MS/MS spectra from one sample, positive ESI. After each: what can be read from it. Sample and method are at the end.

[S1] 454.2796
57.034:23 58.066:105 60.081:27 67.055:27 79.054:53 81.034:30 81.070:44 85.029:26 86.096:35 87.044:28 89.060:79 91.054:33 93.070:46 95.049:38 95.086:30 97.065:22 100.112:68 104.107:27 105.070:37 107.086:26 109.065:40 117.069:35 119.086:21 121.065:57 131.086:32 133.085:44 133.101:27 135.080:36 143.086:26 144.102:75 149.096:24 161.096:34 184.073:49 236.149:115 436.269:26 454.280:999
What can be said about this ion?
Precursor ion composition C24H40NO7+; no structure assigned. RT 2.8 min.
Fragment ions: 57.034 C3H5O+; 58.066 C3H8N+; 60.081 C3H10N+; 67.055 C5H7+; 79.054 C6H7+; 81.034 C5H5O+; 81.070 C6H9+; 85.029 C4H5O2+; 86.096 C5H12N+; 87.044 C4H7O2+; 91.054 C7H7+; 93.070 C7H9+; 95.049 C6H7O+; 95.086 C7H11+; 97.065 C6H9O+; 100.112 C6H14N+; 104.107 C5H14NO+; 105.070 C8H9+; 107.086 C8H11+; 109.065 C7H9O+; 117.069 C9H9+; 119.086 C9H11+; 121.065 C8H9O+; 131.086 C10H11+; 135.080 C9H11O+; 143.086 C11H11+; 144.102 C7H14NO2+; 149.096 C10H13O+; 161.096 C11H13O+; 184.073 C9H12O4+•; 236.149 C10H22NO5+; 436.269 C24H38NO6+ (loss of H2O); 454.280 precursor

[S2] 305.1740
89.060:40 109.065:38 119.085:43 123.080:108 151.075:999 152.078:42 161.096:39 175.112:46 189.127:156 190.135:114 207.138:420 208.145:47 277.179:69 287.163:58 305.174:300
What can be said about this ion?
The ion is C18H25O4+. (p = 0.99). RT 2.8 min.
Fragment ions: 119.085 C9H11+; 123.080 C8H11O+; 151.075 C9H11O2+; 175.112 C12H15O+; 189.127 C13H17O+; 190.135 C13H18O+•; 207.138 C13H19O2+ (loss of C5H6O2); 277.179 C17H25O3+ (loss of CO); 287.163 C18H23O3+ (loss of H2O); 305.174 precursor

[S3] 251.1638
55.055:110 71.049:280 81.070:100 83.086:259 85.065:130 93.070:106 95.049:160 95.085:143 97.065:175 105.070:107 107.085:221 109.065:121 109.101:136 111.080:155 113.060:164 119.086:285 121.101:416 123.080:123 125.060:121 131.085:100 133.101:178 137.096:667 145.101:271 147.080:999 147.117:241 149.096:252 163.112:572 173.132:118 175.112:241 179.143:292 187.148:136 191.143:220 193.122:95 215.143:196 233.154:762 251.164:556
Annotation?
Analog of 1-methyl-4-(6-methylhept-5-en-2-yl)-2,3-dioxabicyclo[2.2.2]oct-5-ene (CC(C)=CCCC(C)C12C=CC(C)(CC1)OO2); mass difference +13.9793, +O -H2. (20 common, 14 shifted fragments) Formula C15H22O3, [M+H]+. The scaffold is a hypothesis. RT 2.8 min.
Fragment ions: 55.055 C4H7+; 71.049 C4H7O+; 81.070 C6H9+; 83.086 C6H11+; 85.065 C5H9O+; 93.070 C7H9+; 95.049 C6H7O+; 95.085 C7H11+; 97.065 C6H9O+; 105.070 C8H9+; 107.085 C8H11+; 109.065 C7H9O+; 109.101 C8H13+; 111.080 C7H11O+; 113.060 C6H9O2+; 119.086 C9H11+; 121.101 C9H13+; 123.080 C8H11O+; 125.060 C7H9O2+; 131.085 C10H11+; 137.096 C9H13O+; 145.101 C11H13+; 147.080 C10H11O+; 147.117 C11H15+; 149.096 C10H13O+; 163.112 C11H15O+ (loss of C4H8O2); 175.112 C12H15O+ (loss of C3H8O2); 179.143 C12H19O+ (loss of C3H4O2); 191.143 C13H19O+ (loss of C2H4O2); 193.122 C12H17O2+ (loss of C3H6O); 215.143 C15H19O+ (loss of 2 H2O); 233.154 C15H21O2+ (loss of H2O); 251.164 precursor

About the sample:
Source given for the study: environmental samples
Mass spectrometer: Q Exactive
Preparation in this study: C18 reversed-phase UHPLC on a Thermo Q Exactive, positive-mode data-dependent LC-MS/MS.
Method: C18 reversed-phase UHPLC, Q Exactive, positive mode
Study: EMP 500 Metabolomics
Keywords: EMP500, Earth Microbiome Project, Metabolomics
